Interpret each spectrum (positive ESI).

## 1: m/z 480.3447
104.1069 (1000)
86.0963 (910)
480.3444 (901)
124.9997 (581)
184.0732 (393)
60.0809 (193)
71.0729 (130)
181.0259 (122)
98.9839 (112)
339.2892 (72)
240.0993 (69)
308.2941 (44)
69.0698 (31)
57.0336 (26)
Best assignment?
Composition C24H51NO6P+; not identified further. Eluted at 7.7 min.
Fragment ions: m/z 480.3444 C24H51NO6P+ (precursor) | m/z 339.2892 C21H39O3+ | m/z 308.2941 C20H38NO+ | m/z 240.0993 C8H19NO5P+ | m/z 184.0732 C5H15NO4P+ | m/z 181.0259 C5H10O5P+ | m/z 124.9997 C2H6O4P+ | m/z 104.1069 C5H14NO+ | m/z 98.9839 H4O4P+ | m/z 86.0963 C5H12N+ | m/z 60.0809 C3H10N+

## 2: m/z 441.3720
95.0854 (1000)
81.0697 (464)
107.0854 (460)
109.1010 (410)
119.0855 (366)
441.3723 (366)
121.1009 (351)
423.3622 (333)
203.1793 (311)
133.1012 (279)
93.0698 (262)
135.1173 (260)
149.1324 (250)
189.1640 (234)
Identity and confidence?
Composition C30H49O2+; not identified further. Eluted at 7.8 min.
Fragment ions: m/z 441.3723 C30H49O2+ (precursor) | m/z 423.3622 C30H47O+ | m/z 203.1793 C15H23+ | m/z 189.1640 C14H21+ | m/z 149.1324 C11H17+ | m/z 135.1173 C10H15+ | m/z 133.1012 C10H13+ | m/z 121.1009 C9H13+ | m/z 119.0855 C9H11+ | m/z 109.1010 C8H13+ | m/z 107.0854 C8H11+ | m/z 95.0854 C7H11+ | m/z 93.0698 C7H9+ | m/z 81.0697 C6H9+

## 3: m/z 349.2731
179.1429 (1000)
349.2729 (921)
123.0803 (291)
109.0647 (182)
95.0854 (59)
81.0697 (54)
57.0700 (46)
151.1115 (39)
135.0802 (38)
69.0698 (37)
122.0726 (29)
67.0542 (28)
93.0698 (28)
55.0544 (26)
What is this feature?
Composition C22H37O3+; not identified further. Likely class: Fatty Acyls. Eluted at 7.8 min.
Fragment ions: m/z 349.2729 C22H37O3+ (precursor) | m/z 179.1429 C12H19O+ | m/z 123.0803 C8H11O+ | m/z 109.0647 C7H9O+ | m/z 95.0854 C7H11+ | m/z 81.0697 C6H9+ | m/z 57.0700 C4H9+

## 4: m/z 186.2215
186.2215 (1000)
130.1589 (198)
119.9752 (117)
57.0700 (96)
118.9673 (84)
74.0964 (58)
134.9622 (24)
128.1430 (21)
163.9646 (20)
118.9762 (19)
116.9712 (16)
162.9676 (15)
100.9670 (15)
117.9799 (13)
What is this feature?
Composition C12H28N+; not identified further. Eluted at 7.8 min.
Fragment ions: m/z 186.2215 C12H28N+ (precursor) | m/z 130.1589 C8H20N+ | m/z 128.1430 C8H18N+ | m/z 74.0964 C4H12N+ | m/z 57.0700 C4H9+

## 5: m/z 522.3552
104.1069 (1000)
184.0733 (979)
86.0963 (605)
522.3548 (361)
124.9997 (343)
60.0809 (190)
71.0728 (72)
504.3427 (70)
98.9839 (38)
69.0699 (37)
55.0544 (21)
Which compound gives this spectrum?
Lipid: LPC 18:1 (C26H52NO7P, [M+H]+). Double-bond position and branching are not determined. Eluted at 7.7 min.
Fragment ions: m/z 522.3548 C26H53NO7P+ (precursor) | m/z 504.3427 C26H51NO6P+ | m/z 184.0733 C5H15NO4P+ | m/z 124.9997 C2H6O4P+ | m/z 104.1069 C5H14NO+ | m/z 86.0963 C5H12N+ | m/z 60.0809 C3H10N+

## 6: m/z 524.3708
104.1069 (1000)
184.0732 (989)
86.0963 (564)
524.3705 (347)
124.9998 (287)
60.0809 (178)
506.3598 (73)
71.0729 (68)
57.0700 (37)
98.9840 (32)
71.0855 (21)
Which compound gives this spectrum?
Fragments are those of a lysophosphatidylcholine. Mass fits LPC 18:0, C26H54NO7P, as [M+H]+. The spectrum gives chain length, not branching or attachment site. Eluted at 8.1 min.
Fragment ions: m/z 524.3705 C26H55NO7P+ (precursor) | m/z 506.3598 C26H53NO6P+ | m/z 184.0732 C5H15NO4P+ | m/z 124.9998 C2H6O4P+ | m/z 104.1069 C5H14NO+ | m/z 86.0963 C5H12N+ | m/z 60.0809 C3H10N+

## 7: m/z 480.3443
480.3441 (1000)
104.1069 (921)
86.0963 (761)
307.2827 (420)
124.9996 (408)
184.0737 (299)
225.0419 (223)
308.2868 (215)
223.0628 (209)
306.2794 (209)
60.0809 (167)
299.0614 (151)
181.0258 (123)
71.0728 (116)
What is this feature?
Ion C24H51NO6P+, likely [M+H]+ of C24H50NO6P; structure open. Eluted at 8.3 min.
Fragment ions: m/z 480.3441 C24H51NO6P+ (precursor) | m/z 184.0737 C5H15NO4P+ | m/z 181.0258 C5H10O5P+ | m/z 124.9996 C2H6O4P+ | m/z 104.1069 C5H14NO+ | m/z 86.0963 C5H12N+ | m/z 60.0809 C3H10N+

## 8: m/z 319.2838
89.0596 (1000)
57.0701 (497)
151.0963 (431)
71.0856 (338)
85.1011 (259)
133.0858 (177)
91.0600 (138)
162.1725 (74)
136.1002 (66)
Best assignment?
Neutral formula C18H38O4 ([M+H]+); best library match Triethylene Glycol Monododecyl Ether, SMILES CCCCCCCCCCCCOCCOCCOCCO. Chain isomers are possible. Eluted at 8.2 min.
Fragment ions: m/z 151.0963 C6H15O4+ | m/z 85.1011 C6H13+ | m/z 71.0856 C5H11+ | m/z 57.0701 C4H9+

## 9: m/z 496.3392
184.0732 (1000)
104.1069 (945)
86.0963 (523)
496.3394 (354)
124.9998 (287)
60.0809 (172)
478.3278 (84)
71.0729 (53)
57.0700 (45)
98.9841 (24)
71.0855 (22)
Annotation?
[M+H]+ of LPC 16:0, C24H50NO7P (rule-based lipid annotation). Eluted at 7.8 min.
Fragment ions: m/z 496.3394 C24H51NO7P+ (precursor) | m/z 478.3278 C24H49NO6P+ | m/z 184.0732 C5H15NO4P+ | m/z 124.9998 C2H6O4P+ | m/z 104.1069 C5H14NO+ | m/z 86.0963 C5H12N+ | m/z 60.0809 C3H10N+ | m/z 57.0700 C4H9+

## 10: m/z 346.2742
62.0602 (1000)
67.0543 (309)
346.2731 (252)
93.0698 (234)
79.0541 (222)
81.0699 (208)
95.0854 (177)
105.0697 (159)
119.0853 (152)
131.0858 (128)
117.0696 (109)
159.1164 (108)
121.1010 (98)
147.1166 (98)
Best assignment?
Level 3: NAE 20:5 | C22H35NO2 | [M+H]+. Eluted at 7.6 min.
Fragment ions: m/z 346.2731 C22H36NO2+ (precursor) | m/z 159.1164 C12H15+ | m/z 147.1166 C11H15+ | m/z 131.0858 C10H11+ | m/z 121.1010 C9H13+ | m/z 119.0853 C9H11+ | m/z 117.0696 C9H9+ | m/z 105.0697 C8H9+ | m/z 95.0854 C7H11+ | m/z 93.0698 C7H9+ | m/z 81.0699 C6H9+ | m/z 79.0541 C6H7+ | m/z 67.0543 C5H7+ | m/z 62.0602 C2H8NO+

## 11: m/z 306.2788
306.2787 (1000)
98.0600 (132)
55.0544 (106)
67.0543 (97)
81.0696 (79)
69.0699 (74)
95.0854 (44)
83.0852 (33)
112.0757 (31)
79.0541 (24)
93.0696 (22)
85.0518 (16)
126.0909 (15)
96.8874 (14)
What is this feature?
Composition C20H36NO+; not identified further. Eluted at 8.2 min.
Fragment ions: m/z 306.2787 C20H36NO+ (precursor) | m/z 126.0909 C7H12NO+ | m/z 112.0757 C6H10NO+ | m/z 98.0600 C5H8NO+ | m/z 95.0854 C7H11+ | m/z 93.0696 C7H9+ | m/z 83.0852 C6H11+ | m/z 81.0696 C6H9+ | m/z 79.0541 C6H7+ | m/z 69.0699 C5H9+ | m/z 67.0543 C5H7+ | m/z 55.0544 C4H7+

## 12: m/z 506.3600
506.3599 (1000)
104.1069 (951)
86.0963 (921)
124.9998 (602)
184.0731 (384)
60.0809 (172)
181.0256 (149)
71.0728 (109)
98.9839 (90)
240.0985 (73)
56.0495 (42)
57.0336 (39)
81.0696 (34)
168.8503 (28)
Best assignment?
Ion C26H53NO6P+, likely [M+H]+ of C26H52NO6P; structure open. Eluted at 7.8 min.
Fragment ions: m/z 506.3599 C26H53NO6P+ (precursor) | m/z 240.0985 C8H19NO5P+ | m/z 184.0731 C5H15NO4P+ | m/z 181.0256 C5H10O5P+ | m/z 124.9998 C2H6O4P+ | m/z 104.1069 C5H14NO+ | m/z 98.9839 H4O4P+ | m/z 86.0963 C5H12N+ | m/z 60.0809 C3H10N+ | m/z 57.0336 C3H5O+ | m/z 56.0495 C3H6N+

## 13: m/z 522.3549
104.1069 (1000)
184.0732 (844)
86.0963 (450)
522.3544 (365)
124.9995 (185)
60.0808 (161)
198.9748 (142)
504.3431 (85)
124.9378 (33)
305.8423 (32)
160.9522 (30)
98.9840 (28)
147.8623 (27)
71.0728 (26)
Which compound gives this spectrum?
[M+H]+ of LPC 18:1, C26H52NO7P (rule-based lipid annotation). Eluted at 8.2 min.
Fragment ions: m/z 522.3544 C26H53NO7P+ (precursor) | m/z 504.3431 C26H51NO6P+ | m/z 184.0732 C5H15NO4P+ | m/z 124.9995 C2H6O4P+ | m/z 104.1069 C5H14NO+ | m/z 86.0963 C5H12N+ | m/z 60.0808 C3H10N+

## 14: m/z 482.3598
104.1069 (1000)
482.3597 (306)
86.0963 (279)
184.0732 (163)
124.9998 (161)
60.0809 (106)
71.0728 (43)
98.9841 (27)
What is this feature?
C24H52NO6P, seen as [M+H]+: LPC O-16:0. Branching and the place of the chain on the backbone are not determined. Eluted at 7.7 min.
Fragment ions: m/z 482.3597 C24H53NO6P+ (precursor) | m/z 184.0732 C5H15NO4P+ | m/z 124.9998 C2H6O4P+ | m/z 104.1069 C5H14NO+ | m/z 86.0963 C5H12N+ | m/z 60.0809 C3H10N+

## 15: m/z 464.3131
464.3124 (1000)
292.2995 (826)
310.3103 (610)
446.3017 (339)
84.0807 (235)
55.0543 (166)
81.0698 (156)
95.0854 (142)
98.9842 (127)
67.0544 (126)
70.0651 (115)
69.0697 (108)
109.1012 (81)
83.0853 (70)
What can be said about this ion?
Ion C23H47NO6P+, likely [M+H]+ of C23H46NO6P; structure open. Eluted at 7.8 min.
Fragment ions: m/z 464.3124 C23H47NO6P+ (precursor) | m/z 446.3017 C23H45NO5P+ | m/z 310.3103 C20H40NO+ | m/z 292.2995 C20H38N+ | m/z 109.1012 C8H13+ | m/z 98.9842 H4O4P+ | m/z 95.0854 C7H11+ | m/z 84.0807 C5H10N+ | m/z 83.0853 C6H11+ | m/z 81.0698 C6H9+ | m/z 70.0651 C4H8N+ | m/z 69.0697 C5H9+ | m/z 67.0544 C5H7+ | m/z 55.0543 C4H7+
Candidates for C23H46NO6P [M+H]+, with the chance of each: 0.13 CCCCCC=CCC=CCCCCCCCCNCCOP(=O)(O)OCC(O)CO (in silico) | 0.87 none of these

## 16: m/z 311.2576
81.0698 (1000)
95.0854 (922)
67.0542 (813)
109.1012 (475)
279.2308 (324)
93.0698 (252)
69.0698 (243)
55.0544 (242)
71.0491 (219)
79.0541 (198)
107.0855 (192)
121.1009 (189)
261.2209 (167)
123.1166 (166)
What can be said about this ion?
Composition C19H35O3+; not identified further. Eluted at 7.8 min.
Fragment ions: m/z 279.2308 C18H31O2+ | m/z 261.2209 C18H29O+ | m/z 123.1166 C9H15+ | m/z 121.1009 C9H13+ | m/z 109.1012 C8H13+ | m/z 107.0855 C8H11+ | m/z 95.0854 C7H11+ | m/z 93.0698 C7H9+ | m/z 81.0698 C6H9+ | m/z 79.0541 C6H7+ | m/z 71.0491 C4H7O+ | m/z 69.0698 C5H9+ | m/z 67.0542 C5H7+ | m/z 55.0544 C4H7+

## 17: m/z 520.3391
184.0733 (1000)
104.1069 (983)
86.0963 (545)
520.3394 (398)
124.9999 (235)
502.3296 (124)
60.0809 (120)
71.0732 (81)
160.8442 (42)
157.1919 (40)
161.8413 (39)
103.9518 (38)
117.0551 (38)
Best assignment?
Fragments are those of a lysophosphatidylcholine. Mass fits LPC 18:2, C26H50NO7P, as [M+H]+. Eluted at 7.9 min.
Fragment ions: m/z 520.3394 C26H51NO7P+ (precursor) | m/z 502.3296 C26H49NO6P+ | m/z 184.0733 C5H15NO4P+ | m/z 124.9999 C2H6O4P+ | m/z 104.1069 C5H14NO+ | m/z 86.0963 C5H12N+ | m/z 60.0809 C3H10N+

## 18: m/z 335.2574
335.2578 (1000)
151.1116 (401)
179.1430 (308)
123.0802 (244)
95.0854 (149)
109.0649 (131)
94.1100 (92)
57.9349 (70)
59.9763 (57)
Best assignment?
Composition C21H35O3+; not identified further. Eluted at 8.1 min.
Fragment ions: m/z 335.2578 C21H35O3+ (precursor) | m/z 179.1430 C12H19O+ | m/z 151.1116 C10H15O+ | m/z 123.0802 C8H11O+ | m/z 109.0649 C7H9O+ | m/z 95.0854 C7H11+

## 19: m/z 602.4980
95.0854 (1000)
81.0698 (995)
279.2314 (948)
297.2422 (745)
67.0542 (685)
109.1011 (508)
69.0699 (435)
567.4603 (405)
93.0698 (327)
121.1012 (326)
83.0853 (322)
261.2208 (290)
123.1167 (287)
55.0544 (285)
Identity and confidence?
Ion C34H68NO7+, likely [M+NH4]+ of C34H64O7; structure open. Eluted at 7.8 min.
Fragment ions: m/z 567.4603 C34H63O6+ | m/z 297.2422 C18H33O3+ | m/z 279.2314 C18H31O2+ | m/z 261.2208 C18H29O+ | m/z 123.1167 C9H15+ | m/z 121.1012 C9H13+ | m/z 109.1011 C8H13+ | m/z 95.0854 C7H11+ | m/z 93.0698 C7H9+ | m/z 83.0853 C6H11+ | m/z 81.0698 C6H9+ | m/z 69.0699 C5H9+ | m/z 67.0542 C5H7+ | m/z 55.0544 C4H7+

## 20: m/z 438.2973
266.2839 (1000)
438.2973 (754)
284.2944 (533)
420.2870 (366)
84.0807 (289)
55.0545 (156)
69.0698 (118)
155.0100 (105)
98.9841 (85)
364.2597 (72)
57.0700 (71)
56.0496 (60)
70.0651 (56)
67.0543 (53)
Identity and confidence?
Level 3: C21H44NO6P | [M+H]+ | LPE O-16:1 or isomer. Eluted at 7.7 min.
Fragment ions: m/z 438.2973 C21H45NO6P+ (precursor) | m/z 420.2870 C21H43NO5P+ | m/z 364.2597 C18H39NO4P+ | m/z 284.2944 C18H38NO+ | m/z 266.2839 C18H36N+ | m/z 155.0100 C3H8O5P+ | m/z 98.9841 H4O4P+ | m/z 84.0807 C5H10N+

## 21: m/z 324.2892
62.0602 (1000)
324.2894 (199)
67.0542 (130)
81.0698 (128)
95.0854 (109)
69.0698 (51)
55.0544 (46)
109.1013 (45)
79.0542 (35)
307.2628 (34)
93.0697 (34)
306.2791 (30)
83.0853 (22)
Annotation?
[M+H]+ of NAE 18:2, C20H37NO2. Eluted at 8.0 min.
Fragment ions: m/z 324.2894 C20H38NO2+ (precursor) | m/z 109.1013 C8H13+ | m/z 95.0854 C7H11+ | m/z 81.0698 C6H9+ | m/z 69.0698 C5H9+ | m/z 67.0542 C5H7+ | m/z 62.0602 C2H8NO+ | m/z 55.0544 C4H7+

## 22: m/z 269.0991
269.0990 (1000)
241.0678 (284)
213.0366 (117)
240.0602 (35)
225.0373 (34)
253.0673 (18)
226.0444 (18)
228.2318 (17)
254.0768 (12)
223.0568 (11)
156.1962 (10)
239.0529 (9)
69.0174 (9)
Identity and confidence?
[M+H]+ of C17H16OS: 2,4-Diethyl-thioxanthen-9-one, CCc1cc(CC)c2sc3ccccc3c(=O)c2c1. Eluted at 8.2 min.
Fragment ions: m/z 269.0990 C17H17OS+ (precursor) | m/z 253.0673 C16H13OS+ | m/z 241.0678 C15H13OS+ | m/z 240.0602 C15H12OS+• | m/z 225.0373 C14H9OS+ | m/z 213.0366 C13H9OS+
Candidates for C17H16OS [M+H]+, with the chance of each: 0.96 2,4-Diethyl-thioxanthen-9-one, CCc1cc(CC)c2sc3ccccc3c(=O)c2c1 | 0.04 none of these

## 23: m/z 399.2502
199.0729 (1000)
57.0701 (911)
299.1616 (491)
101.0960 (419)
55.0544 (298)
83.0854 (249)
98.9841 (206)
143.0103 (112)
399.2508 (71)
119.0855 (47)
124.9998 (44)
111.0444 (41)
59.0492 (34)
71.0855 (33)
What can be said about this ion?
[M+H]+ of C18H39O7P: Tri(butoxyethyl)phosphate, CCCCOCCOP(=O)(OCCOCCCC)OCCOCCCC. Likely class: Organic phosphoric acids and derivatives. Eluted at 7.6 min.
Fragment ions: m/z 399.2508 C18H40O7P+ (precursor) | m/z 299.1616 C12H28O6P+ (piece *OP(=O)(OCCOCCCC)OCCOCCCC) | m/z 199.0729 C6H16O5P+ | m/z 143.0103 C2H8O5P+ | m/z 124.9998 C2H6O4P+ | m/z 119.0855 C9H11+ | m/z 111.0444 C6H7O2+ | m/z 101.0960 C6H13O+ (piece *CCOCCCC) | m/z 98.9841 H4O4P+ | m/z 83.0854 C6H11+ | m/z 57.0701 C4H9+ (piece *CCCC) | m/z 55.0544 C4H7+
Candidates for C18H39O7P [M+H]+, with the chance of each: 0.97 Tri(butoxyethyl)phosphate, CCCCOCCOP(=O)(OCCOCCCC)OCCOCCCC | 0.03 none of these

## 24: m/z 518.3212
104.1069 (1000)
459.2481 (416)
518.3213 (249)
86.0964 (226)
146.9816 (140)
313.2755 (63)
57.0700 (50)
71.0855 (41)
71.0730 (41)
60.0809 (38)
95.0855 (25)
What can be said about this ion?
Lipid LPC 16:0 (C24H50NO7P, [M+Na]+), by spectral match. The spectrum gives chain length, not branching or attachment site. Eluted at 7.5 min.
Fragment ions: m/z 518.3213 C24H50NNaO7P+ (precursor) | m/z 459.2481 C21H41NaO7P+ | m/z 146.9816 C2H5NaO4P+ | m/z 104.1069 C5H14NO+ | m/z 95.0855 C7H11+ | m/z 86.0964 C5H12N+ | m/z 71.0855 C5H11+ | m/z 60.0809 C3H10N+ | m/z 57.0700 C4H9+

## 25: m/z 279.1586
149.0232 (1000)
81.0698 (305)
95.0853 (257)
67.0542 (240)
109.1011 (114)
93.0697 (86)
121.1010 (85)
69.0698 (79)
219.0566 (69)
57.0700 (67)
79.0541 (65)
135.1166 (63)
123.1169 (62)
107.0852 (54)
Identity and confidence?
Formula C16H22O4, ion [M+H]+. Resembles Dibutyl phthalate (CCCCOC(=O)c1ccccc1C(=O)OCCCC) but not peak for peak; possibly an isomer. Eluted at 7.8 min.
Fragment ions: m/z 149.0232 C8H5O3+ | m/z 135.1166 C10H15+ | m/z 123.1169 C9H15+ | m/z 121.1010 C9H13+ | m/z 109.1011 C8H13+ | m/z 95.0853 C7H11+ | m/z 93.0697 C7H9+ | m/z 81.0698 C6H9+ | m/z 69.0698 C5H9+ | m/z 67.0542 C5H7+

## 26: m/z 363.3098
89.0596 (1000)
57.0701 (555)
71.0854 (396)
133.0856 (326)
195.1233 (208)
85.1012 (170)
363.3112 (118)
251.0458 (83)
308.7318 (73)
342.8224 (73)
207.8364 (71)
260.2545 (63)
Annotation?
Tentative: 3,6,9,12-Tetraoxatetracosan-1-ol (C20H42O5, [M+H]+), CCCCCCCCCCCCOCCOCCOCCOCCO, or a close isomer. Chain, branch and double-bond positions are not determined. Eluted at 8.2 min.
Fragment ions: m/z 363.3112 C20H43O5+ (precursor) | m/z 195.1233 C8H19O5+ | m/z 85.1012 C6H13+ | m/z 71.0854 C5H11+ | m/z 57.0701 C4H9+

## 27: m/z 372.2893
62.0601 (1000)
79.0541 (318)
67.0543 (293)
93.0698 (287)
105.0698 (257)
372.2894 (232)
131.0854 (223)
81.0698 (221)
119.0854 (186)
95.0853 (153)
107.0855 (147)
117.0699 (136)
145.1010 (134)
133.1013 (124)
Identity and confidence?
Fragments are those of a N-acylethanolamine. Mass fits NAE 22:6, C24H37NO2, as [M+H]+. The chain is known only by its carbons and double bonds. Eluted at 7.9 min.
Fragment ions: m/z 372.2894 C24H38NO2+ (precursor) | m/z 145.1010 C11H13+ | m/z 133.1013 C10H13+ | m/z 131.0854 C10H11+ | m/z 119.0854 C9H11+ | m/z 117.0699 C9H9+ | m/z 107.0855 C8H11+ | m/z 105.0698 C8H9+ | m/z 95.0853 C7H11+ | m/z 93.0698 C7H9+ | m/z 81.0698 C6H9+ | m/z 79.0541 C6H7+ | m/z 67.0543 C5H7+ | m/z 62.0601 C2H8NO+

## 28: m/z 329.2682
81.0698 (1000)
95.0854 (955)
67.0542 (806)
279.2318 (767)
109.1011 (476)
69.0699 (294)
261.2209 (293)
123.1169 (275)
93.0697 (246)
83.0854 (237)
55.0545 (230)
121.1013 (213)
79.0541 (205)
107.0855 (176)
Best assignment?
Ion C19H37O4+, likely [M+H]+ of C19H36O4; structure open. Eluted at 7.8 min.
Fragment ions: m/z 279.2318 C18H31O2+ | m/z 261.2209 C18H29O+ | m/z 123.1169 C9H15+ | m/z 121.1013 C9H13+ | m/z 109.1011 C8H13+ | m/z 107.0855 C8H11+ | m/z 95.0854 C7H11+ | m/z 93.0697 C7H9+ | m/z 83.0854 C6H11+ | m/z 81.0698 C6H9+ | m/z 79.0541 C6H7+ | m/z 69.0699 C5H9+ | m/z 67.0542 C5H7+ | m/z 55.0545 C4H7+

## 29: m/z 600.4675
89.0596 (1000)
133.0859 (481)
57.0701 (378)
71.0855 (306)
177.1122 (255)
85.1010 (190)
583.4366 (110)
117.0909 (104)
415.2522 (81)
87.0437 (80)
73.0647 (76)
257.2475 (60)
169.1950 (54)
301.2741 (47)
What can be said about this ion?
Putatively Polidocanol (C30H62O10, [M+NH4]+): CCCCCCCCCCCCOCCOCCOCCOCCOCCOCCOCCOCCOCCO Chain isomers are possible. Eluted at 8.2 min.
Fragment ions: m/z 301.2741 C18H37O3+ | m/z 257.2475 C16H33O2+ | m/z 177.1122 C8H17O4+ | m/z 133.0859 C6H13O3+ | m/z 117.0909 C6H13O2+ | m/z 89.0596 C4H9O2+ | m/z 85.1010 C6H13+ | m/z 73.0647 C4H9O+ | m/z 71.0855 C5H11+ | m/z 57.0701 C4H9+

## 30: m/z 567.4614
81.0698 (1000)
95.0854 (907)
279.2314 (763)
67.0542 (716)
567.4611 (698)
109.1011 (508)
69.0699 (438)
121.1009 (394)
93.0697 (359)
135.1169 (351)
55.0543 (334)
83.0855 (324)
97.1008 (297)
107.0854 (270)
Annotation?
Best ion formula, uncertain: C34H63O6+. Eluted at 7.8 min.
Fragment ions: m/z 567.4611 C34H63O6+ (precursor) | m/z 279.2314 C18H31O2+ | m/z 135.1169 C10H15+ | m/z 121.1009 C9H13+ | m/z 109.1011 C8H13+ | m/z 107.0854 C8H11+ | m/z 97.1008 C7H13+ | m/z 95.0854 C7H11+ | m/z 93.0697 C7H9+ | m/z 83.0855 C6H11+ | m/z 81.0698 C6H9+ | m/z 69.0699 C5H9+ | m/z 67.0542 C5H7+ | m/z 55.0543 C4H7+

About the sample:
Organism: Mus musculus
Acquired on: Q Exactive
Extract: 70% methanol
Material: feces
Genotype: Baat knockout
Dataset: BAAT knockout mouse metabolome
